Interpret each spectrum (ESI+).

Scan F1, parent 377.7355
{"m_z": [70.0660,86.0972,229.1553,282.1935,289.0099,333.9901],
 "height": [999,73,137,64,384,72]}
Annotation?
Not annotated. Elutes at 11.0 min.

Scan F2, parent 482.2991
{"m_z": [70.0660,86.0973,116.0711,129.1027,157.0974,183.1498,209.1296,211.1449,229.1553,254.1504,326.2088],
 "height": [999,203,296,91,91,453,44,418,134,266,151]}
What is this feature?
C23H40N5O6+; most likely C23H39N5O6 as [M+H]+. No structure assigned. Class: Polypeptides. Elutes at 11.0 min.
Fragment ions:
  70.0660 C4H8N+
  86.0973 C5H12N+
  116.0711 C5H10NO2+
  129.1027 C6H13N2O+
  157.0974 C7H13N2O2+
  183.1498 C10H19N2O+
  209.1296 C11H17N2O2+
  211.1449 C11H19N2O2+
  229.1553 C11H21N2O3+
  254.1504 C12H20N3O3+
  326.2088 C16H28N3O4+

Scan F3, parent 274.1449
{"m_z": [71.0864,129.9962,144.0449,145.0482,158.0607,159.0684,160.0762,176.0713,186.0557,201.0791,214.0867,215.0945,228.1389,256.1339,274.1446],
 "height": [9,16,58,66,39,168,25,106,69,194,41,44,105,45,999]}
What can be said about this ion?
Composition C16H20NO3+; not identified further. Elutes at 11.8 min.
Fragment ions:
  71.0864 C5H11+
  144.0449 C9H6NO+
  158.0607 C10H8NO+
  159.0684 C10H9NO+•
  160.0762 C10H10NO+
  176.0713 C10H10NO2+
  186.0557 C11H8NO2+
  201.0791 C12H11NO2+•
  214.0867 C13H12NO2+
  215.0945 C13H13NO2+•
  228.1389 C15H18NO+
  256.1339 C16H18NO2+
  274.1446 C16H20NO3+ (precursor)

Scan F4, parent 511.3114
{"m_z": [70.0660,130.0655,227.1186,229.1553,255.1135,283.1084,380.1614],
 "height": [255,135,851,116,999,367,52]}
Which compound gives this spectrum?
Unknown. Elutes at 11.5 min.

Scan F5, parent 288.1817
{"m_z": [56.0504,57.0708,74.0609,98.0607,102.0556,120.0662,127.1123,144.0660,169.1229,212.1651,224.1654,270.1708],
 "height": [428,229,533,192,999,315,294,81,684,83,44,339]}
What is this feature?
C14H26NO5+; most likely C14H25NO5 as [M+H]+. No structure assigned. Class: Carboxylic acids and derivatives. Elutes at 11.6 min.
Fragment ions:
  56.0504 C3H6N+
  57.0708 C4H9+
  74.0609 C3H8NO+
  98.0607 C5H8NO+
  102.0556 C4H8NO2+
  120.0662 C4H10NO3+
  127.1123 C8H15O+
  144.0660 C6H10NO3+
  169.1229 C10H17O2+
  212.1651 C12H22NO2+
  224.1654 C13H22NO2+
  270.1708 C14H24NO4+
Chance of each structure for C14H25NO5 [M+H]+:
  4-hydroxy-2-(3-oxodecanoylamino)butanoic acid, CCCCCCCC(=O)CC(=O)NC(CCO)C(=O)O (in silico): 10%
  none of these: 90%

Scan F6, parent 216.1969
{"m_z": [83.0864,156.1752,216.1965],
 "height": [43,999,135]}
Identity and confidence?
C12H26NO2+; most likely C12H25NO2 as [M+H]+. No structure assigned. Elutes at 12.0 min.
Fragment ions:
  83.0864 C6H11+
  156.1752 C10H22N+
  216.1965 C12H26NO2+ (precursor)

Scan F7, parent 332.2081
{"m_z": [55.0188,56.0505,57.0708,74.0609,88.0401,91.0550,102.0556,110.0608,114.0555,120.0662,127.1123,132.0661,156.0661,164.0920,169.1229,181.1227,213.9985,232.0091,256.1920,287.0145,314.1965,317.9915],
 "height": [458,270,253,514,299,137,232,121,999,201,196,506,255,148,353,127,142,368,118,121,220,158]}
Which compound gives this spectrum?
C16H30NO6+; most likely C16H29NO6 as [M+H]+. No structure assigned. Elutes at 12.0 min.
Fragment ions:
  55.0188 C3H3O+
  56.0505 C3H6N+
  57.0708 C4H9+
  74.0609 C3H8NO+
  88.0401 C3H6NO2+
  91.0550 C7H7+
  102.0556 C4H8NO2+
  110.0608 C6H8NO+
  114.0555 C5H8NO2+
  120.0662 C4H10NO3+
  127.1123 C8H15O+
  132.0661 C5H10NO3+
  156.0661 C7H10NO3+
  164.0920 C6H14NO4+
  169.1229 C10H17O2+
  181.1227 C11H17O2+
  256.1920 C14H26NO3+

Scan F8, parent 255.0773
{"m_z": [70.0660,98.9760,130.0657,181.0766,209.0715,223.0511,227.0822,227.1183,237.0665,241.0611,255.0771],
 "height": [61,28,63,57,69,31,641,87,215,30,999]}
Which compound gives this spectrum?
C14H11N2O3+; most likely C14H10N2O3 as [M+H]+. No structure assigned. Elutes at 11.3 min.
Fragment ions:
  130.0657 C9H8N+
  181.0766 C12H9N2+
  209.0715 C13H9N2O+
  223.0511 C13H7N2O2+
  227.0822 C13H11N2O2+
  237.0665 C14H9N2O2+
  241.0611 C13H9N2O3+
  255.0771 C14H11N2O3+ (precursor)
Chance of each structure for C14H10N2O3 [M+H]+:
  9H-Pyrido(3,4-b)indole-3-carboxylic acid, 1-acetyl-, CC(=O)c1nc(C(=O)O)cc2c1[nH]c1ccccc12: 18%
  none of these: 82%

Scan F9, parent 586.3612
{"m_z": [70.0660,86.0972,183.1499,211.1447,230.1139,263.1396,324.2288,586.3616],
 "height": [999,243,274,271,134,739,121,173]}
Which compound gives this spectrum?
C31H48N5O6+; most likely C31H47N5O6 as [M+H]+. No structure assigned. Elutes at 10.9 min.
Fragment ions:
  70.0660 C4H8N+
  86.0972 C5H12N+
  183.1499 C10H19N2O+
  211.1447 C11H19N2O2+
  230.1139 C9H16N3O4+
  263.1396 C14H19N2O3+
  324.2288 C17H30N3O3+
  586.3616 C31H48N5O6+ (precursor)
Chance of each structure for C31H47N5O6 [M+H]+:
  CC(C)CC(N)C(=O)N1CCCC1C(=O)NC(CC(C)C)C(=O)N1CCCC1C(=O)NC(Cc1ccccc1)C(=O)O: 27%
  CCC(C)C(NC(=O)C1CCCN1C(=O)C(N)CC(C)C)C(=O)N1CCCC1C(=O)NC(Cc1ccccc1)C(=O)O (in silico): 6%
  CCC(C)C(N)C(=O)N1CCCC1C(=O)NC(CC(C)C)C(=O)N1CCCC1C(=O)NC(Cc1ccccc1)C(=O)O (in silico): 3%
  none of these: 64%

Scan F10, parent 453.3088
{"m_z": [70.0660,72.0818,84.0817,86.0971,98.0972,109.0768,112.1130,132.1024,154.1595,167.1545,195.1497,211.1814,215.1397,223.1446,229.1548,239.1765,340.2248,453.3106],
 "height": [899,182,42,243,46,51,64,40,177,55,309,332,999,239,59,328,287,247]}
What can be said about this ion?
C23H41N4O5+; most likely C23H40N4O5 as [M+H]+. No structure assigned. Elutes at 11.1 min.
Fragment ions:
  70.0660 C4H8N+
  72.0818 C4H10N+
  84.0817 C5H10N+
  86.0971 C5H12N+
  98.0972 C6H12N+
  109.0768 C6H9N2+
  112.1130 C7H14N+
  132.1024 C6H14NO2+
  154.1595 C10H20N+
  167.1545 C10H19N2+
  195.1497 C11H19N2O+
  211.1814 C12H23N2O+
  215.1397 C10H19N2O3+
  223.1446 C12H19N2O2+
  229.1548 C11H21N2O3+
  239.1765 C13H23N2O2+
  340.2248 C17H30N3O4+
  453.3106 C23H41N4O5+ (precursor)

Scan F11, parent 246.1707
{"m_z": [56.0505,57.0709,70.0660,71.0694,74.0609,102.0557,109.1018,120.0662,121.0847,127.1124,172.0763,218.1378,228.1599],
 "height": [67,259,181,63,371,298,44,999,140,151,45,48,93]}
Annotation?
Composition C12H24NO4+; not identified further. Class: Carboxylic acids and derivatives. Elutes at 11.0 min.
Fragment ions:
  56.0505 C3H6N+
  57.0709 C4H9+
  70.0660 C4H8N+
  74.0609 C3H8NO+
  102.0557 C4H8NO2+
  109.1018 C8H13+
  120.0662 C4H10NO3+
  127.1124 C8H15O+
  228.1599 C12H22NO3+

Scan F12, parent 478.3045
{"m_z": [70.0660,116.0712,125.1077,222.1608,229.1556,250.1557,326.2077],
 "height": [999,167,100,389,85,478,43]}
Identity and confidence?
C24H40N5O5+; most likely C24H39N5O5 as [M+H]+. No structure assigned. Class: Polypeptides. Elutes at 11.3 min.
Fragment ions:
  70.0660 C4H8N+
  116.0712 C5H10NO2+
  125.1077 C7H13N2+
  222.1608 C12H20N3O+
  229.1556 C11H21N2O3+
  250.1557 C13H20N3O2+

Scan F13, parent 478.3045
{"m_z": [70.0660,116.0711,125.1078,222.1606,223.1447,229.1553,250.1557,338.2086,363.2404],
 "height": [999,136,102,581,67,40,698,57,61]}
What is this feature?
C24H40N5O5+; most likely C24H39N5O5 as [M+H]+. No structure assigned. Elutes at 11.6 min.
Fragment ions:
  70.0660 C4H8N+
  116.0711 C5H10NO2+
  125.1078 C7H13N2+
  222.1606 C12H20N3O+
  223.1447 C12H19N2O2+
  229.1553 C11H21N2O3+
  250.1557 C13H20N3O2+
  338.2086 C17H28N3O4+
  363.2404 C19H31N4O3+

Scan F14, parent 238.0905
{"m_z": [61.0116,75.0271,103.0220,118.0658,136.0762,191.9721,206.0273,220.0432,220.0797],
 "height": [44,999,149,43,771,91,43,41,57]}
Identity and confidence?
C12H16NO2S+; most likely C12H15NO2S as [M+H]+. No structure assigned. Elutes at 11.3 min.
Fragment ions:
  61.0116 C2H5S+
  75.0271 C3H7S+
  103.0220 C4H7OS+
  118.0658 C8H8N+
  136.0762 C8H10NO+
  220.0797 C12H14NOS+

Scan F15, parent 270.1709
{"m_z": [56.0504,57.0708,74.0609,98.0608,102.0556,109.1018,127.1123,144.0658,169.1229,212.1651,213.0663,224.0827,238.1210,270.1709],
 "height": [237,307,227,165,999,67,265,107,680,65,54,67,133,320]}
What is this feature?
C14H24NO4+; most likely C14H23NO4 as [M+H]+. No structure assigned. Class: Carboxylic acids and derivatives. Elutes at 11.4 min.
Fragment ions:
  56.0504 C3H6N+
  57.0708 C4H9+
  74.0609 C3H8NO+
  98.0608 C5H8NO+
  102.0556 C4H8NO2+
  109.1018 C8H13+
  127.1123 C8H15O+
  144.0658 C6H10NO3+
  169.1229 C10H17O2+
  212.1651 C12H22NO2+
  238.1210 C13H18O4+•
  270.1709 C14H24NO4+ (precursor)
Chance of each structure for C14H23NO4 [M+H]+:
  3-oxo-C10-homoserine lactone, CCCCCCCC(=O)CC(=O)NC1CCOC1=O: 30%
  none of these: 70%

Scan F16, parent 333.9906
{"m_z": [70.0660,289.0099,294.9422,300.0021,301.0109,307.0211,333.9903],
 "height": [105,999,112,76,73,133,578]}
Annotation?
Unassigned. Elutes at 11.2 min.

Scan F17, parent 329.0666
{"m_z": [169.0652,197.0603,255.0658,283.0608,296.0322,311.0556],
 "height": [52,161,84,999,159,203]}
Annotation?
C17H13O7+; most likely C17H12O7 as [M+H]+. No structure assigned. Elutes at 11.4 min.
Fragment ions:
  169.0652 C12H9O+
  197.0603 C13H9O2+
  255.0658 C15H11O4+
  283.0608 C16H11O5+
  311.0556 C17H11O6+

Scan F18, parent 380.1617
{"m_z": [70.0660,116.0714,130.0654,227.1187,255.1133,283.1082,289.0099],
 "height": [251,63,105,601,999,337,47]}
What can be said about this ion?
C21H22N3O4+; most likely C21H21N3O4 as [M+H]+. No structure assigned. Elutes at 11.5 min.
Fragment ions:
  70.0660 C4H8N+
  116.0714 C5H10NO2+
  130.0654 C9H8N+
  227.1187 C14H15N2O+
  255.1133 C15H15N2O2+
  283.1082 C16H15N2O3+

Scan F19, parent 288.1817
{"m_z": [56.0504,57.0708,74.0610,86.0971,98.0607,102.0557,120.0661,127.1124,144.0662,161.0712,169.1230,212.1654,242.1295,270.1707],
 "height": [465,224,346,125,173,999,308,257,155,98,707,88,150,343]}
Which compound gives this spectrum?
C14H26NO5+; most likely C14H25NO5 as [M+H]+. No structure assigned. Class: Carboxylic acids and derivatives. Elutes at 11.2 min.
Fragment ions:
  56.0504 C3H6N+
  57.0708 C4H9+
  74.0610 C3H8NO+
  86.0971 C5H12N+
  98.0607 C5H8NO+
  102.0557 C4H8NO2+
  120.0661 C4H10NO3+
  127.1124 C8H15O+
  144.0662 C6H10NO3+
  169.1230 C10H17O2+
  212.1654 C12H22NO2+
  270.1707 C14H24NO4+
Chance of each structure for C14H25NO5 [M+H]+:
  4-hydroxy-2-(3-oxodecanoylamino)butanoic acid, CCCCCCCC(=O)CC(=O)NC(CCO)C(=O)O (in silico): 10%
  none of these: 90%

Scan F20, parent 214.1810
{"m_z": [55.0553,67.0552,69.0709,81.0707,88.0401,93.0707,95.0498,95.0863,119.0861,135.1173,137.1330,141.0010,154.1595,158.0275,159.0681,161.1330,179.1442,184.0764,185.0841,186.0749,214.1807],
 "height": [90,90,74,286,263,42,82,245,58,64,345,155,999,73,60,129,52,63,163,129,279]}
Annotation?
Composition C12H24NO2+; not identified further. Elutes at 11.2 min.
Fragment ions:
  55.0553 C4H7+
  67.0552 C5H7+
  69.0709 C5H9+
  81.0707 C6H9+
  88.0401 C3H6NO2+
  93.0707 C7H9+
  95.0498 C6H7O+
  95.0863 C7H11+
  119.0861 C9H11+
  135.1173 C10H15+
  137.1330 C10H17+
  154.1595 C10H20N+
  161.1330 C12H17+
  179.1442 C12H19O+
  214.1807 C12H24NO2+ (precursor)
Chance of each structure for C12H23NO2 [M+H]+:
  3-aminododec-6-enoic acid, CCCCCC=CCCC(N)CC(=O)O: 32%
  none of these: 68%

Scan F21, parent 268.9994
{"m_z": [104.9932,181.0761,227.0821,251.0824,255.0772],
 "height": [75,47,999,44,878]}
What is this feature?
Not annotated. Elutes at 11.5 min.

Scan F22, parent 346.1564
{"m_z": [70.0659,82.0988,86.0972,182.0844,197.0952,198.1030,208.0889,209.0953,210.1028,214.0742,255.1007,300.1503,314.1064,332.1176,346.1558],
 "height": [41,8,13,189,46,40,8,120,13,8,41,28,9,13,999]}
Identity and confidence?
C21H20N3O2+; most likely C21H19N3O2 as [M+H]+. No structure assigned. Elutes at 11.3 min.
Fragment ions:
  70.0659 C4H8N+
  86.0972 C5H12N+
  182.0844 C12H10N2+•
  197.0952 C12H11N3+•
  198.1030 C12H12N3+
  209.0953 C13H11N3+•
  210.1028 C13H12N3+
  255.1007 C14H13N3O2+•
  300.1503 C20H18N3+
  346.1558 C21H20N3O2+ (precursor)

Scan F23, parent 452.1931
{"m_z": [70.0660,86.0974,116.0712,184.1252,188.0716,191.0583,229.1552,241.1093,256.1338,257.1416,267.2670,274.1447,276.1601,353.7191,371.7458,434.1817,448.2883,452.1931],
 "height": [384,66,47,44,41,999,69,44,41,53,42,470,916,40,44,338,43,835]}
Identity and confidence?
C22H30NO9+; most likely C22H29NO9 as [M+H]+. No structure assigned. Elutes at 11.5 min.
Fragment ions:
  70.0660 C4H8N+
  86.0974 C5H12N+
  116.0712 C5H10NO2+
  188.0716 C11H10NO2+
  191.0583 C10H9NO3+•
  256.1338 C16H18NO2+
  274.1447 C16H20NO3+
  276.1601 C16H22NO3+
  434.1817 C22H28NO8+
  452.1931 C22H30NO9+ (precursor)

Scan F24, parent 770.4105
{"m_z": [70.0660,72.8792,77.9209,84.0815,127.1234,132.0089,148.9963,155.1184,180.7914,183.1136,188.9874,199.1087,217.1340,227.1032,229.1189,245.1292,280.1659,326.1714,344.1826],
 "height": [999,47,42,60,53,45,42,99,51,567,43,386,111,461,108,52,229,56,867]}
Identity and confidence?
Composition C38H56N7O10+; not identified further. Elutes at 10.9 min.
Fragment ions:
  70.0660 C4H8N+
  84.0815 C5H10N+
  127.1234 C7H15N2+
  155.1184 C8H15N2O+
  183.1136 C9H15N2O2+
  199.1087 C9H15N2O3+
  217.1340 C13H17N2O+
  227.1032 C10H15N2O4+
  229.1189 C10H17N2O4+
  245.1292 C14H17N2O2+
  280.1659 C14H22N3O3+
  344.1826 C15H26N3O6+

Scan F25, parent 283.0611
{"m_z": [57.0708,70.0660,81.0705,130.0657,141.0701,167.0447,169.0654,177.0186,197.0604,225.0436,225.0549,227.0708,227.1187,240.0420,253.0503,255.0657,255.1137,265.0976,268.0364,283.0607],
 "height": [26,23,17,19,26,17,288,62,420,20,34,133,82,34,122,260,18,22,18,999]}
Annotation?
Composition C16H11O5+; not identified further. Elutes at 11.4 min.
Fragment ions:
  169.0654 C12H9O+
  177.0186 C9H5O4+
  197.0604 C13H9O2+
  225.0549 C14H9O3+
  227.0708 C14H11O3+
  253.0503 C15H9O4+
  255.0657 C15H11O4+
  283.0607 C16H11O5+ (precursor)

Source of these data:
Organism or sample type: Pseudomonas putida
Mass spectrometer: Q Exactive
Preparation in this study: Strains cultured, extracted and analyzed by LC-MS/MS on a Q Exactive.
Sample metadata: strain: NA-1
Study: Tiny Earth JGI strains Batch 1
Tags: Tiny Earth, JGI, Antibiotic Discovery
